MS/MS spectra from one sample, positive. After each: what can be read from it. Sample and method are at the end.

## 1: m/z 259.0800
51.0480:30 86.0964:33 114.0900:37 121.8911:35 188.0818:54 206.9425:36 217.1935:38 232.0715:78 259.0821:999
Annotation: No annotation. RT = 142 s

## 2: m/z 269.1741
95.0855:361[C7H11+] 133.1011:319[C10H13+] 135.0803:440[C9H11O+] 151.1117:335[C10H15O+] 179.1067:393[C11H15O2+] 191.1430:420[C13H19O+] 215.1431:342[C15H19O+] 233.1535:693[C15H21O2+] 251.1637:322[C15H23O3+] 269.1741:999[C15H25O4+ (precursor)]
Annotation: Ion C15H25O4+, likely [M+H]+ of C15H24O4; structure open. Estimated probability 0.89. RT = 143 s.
Candidates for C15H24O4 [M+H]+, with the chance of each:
Deoxydihydro-artemisinin, CC1CCC2C(C)C(O)OC3OC4(C)CCC1C32O4 (10%)
CC1CCC2C(C)COC3OC4(C)CCC1C32OO4 (3%)
none of these (87%)

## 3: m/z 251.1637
81.0702:233[C6H9+] 95.0856:315[C7H11+] 107.0855:368[C8H11+] 109.0647:470[C7H9O+] 133.1015:283[C10H13+] 147.1170:233[C11H15+] 191.1429:321[C13H19O+] 207.1388:295[C13H19O2+] 233.1536:466[C15H21O2+] 251.1653:999[C15H23O3+ (precursor)]
Annotation: Ion formula C15H23O3+; adduct and structure open. Estimated probability 1.00. RT = 143 s

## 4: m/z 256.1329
55.0547:166[C4H7+] 59.0495:16 70.0654:36[C4H8N+] 83.0493:76[C5H7O+] 101.0596:225[C5H9O2+] 156.0809:669[C11H10N+] 220.1678:15 238.1805:42 256.1329:999[C16H18NO2+ (precursor)]
Annotation: Ion C16H18NO2+, likely [M]+ of C16H18NO2; structure open. Class: Pyridines and derivatives. Estimated probability 0.94. RT = 147 s.
Candidates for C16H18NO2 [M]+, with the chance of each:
O=C(O)CCCC[n+]1ccc(-c2ccccc2)cc1 (in silico) (18%)
O=C(O)CCCC[n+]1cccc(-c2ccccc2)c1 (in silico) (3%)
none of these (79%)

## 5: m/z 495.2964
84.0809:236[C5H10N+] 98.0965:125[C6H12N+] 100.0756:313[C5H10NO+] 112.1120:387[C7H14N+] 129.1387:121[C7H17N2+] 155.1179:266[C8H15N2O+] 225.0910:159[C15H13O2+] 452.2538:116[C26H34N3O4+] 466.2702:231[C27H36N3O4+] 495.2965:999[C28H39N4O4+ (precursor)]
Annotation: Ion C28H39N4O4+, likely [M+H]+ of C28H38N4O4; structure open. Class: Macrolactams. Estimated probability 0.96. RT = 148 s.
Candidates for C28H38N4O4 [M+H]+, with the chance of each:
O=C1CC2NCCCNCCCCN(CCCN1)C(=O)CCc1ccc(O)c(c1)Oc1ccc2cc1 (in silico) (17%)
O=C1CC2NCCCNCCCCN(CCCN1)C(=O)C(Cc1ccc(O)cc1)c1cc2ccc1O (in silico) (3%)
none of these (80%)

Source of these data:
Species: Mus musculus
Mass spectrometer: Q Exactive
Preparation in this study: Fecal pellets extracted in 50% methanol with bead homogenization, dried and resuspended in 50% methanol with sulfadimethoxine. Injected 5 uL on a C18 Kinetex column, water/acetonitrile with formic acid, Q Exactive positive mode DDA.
Run details: latitude and longitude as deposited: 40.10 N, 107.25 W; method: C18 reverse phase, positive mode, Q Exactive; strain: C57BL/6N; material: feces; setting: normal light:dark cycle; social defeat: SD; treatment: vehicle (borate-buffered saline); time: day -1
Dataset: ONR Primary - Stool
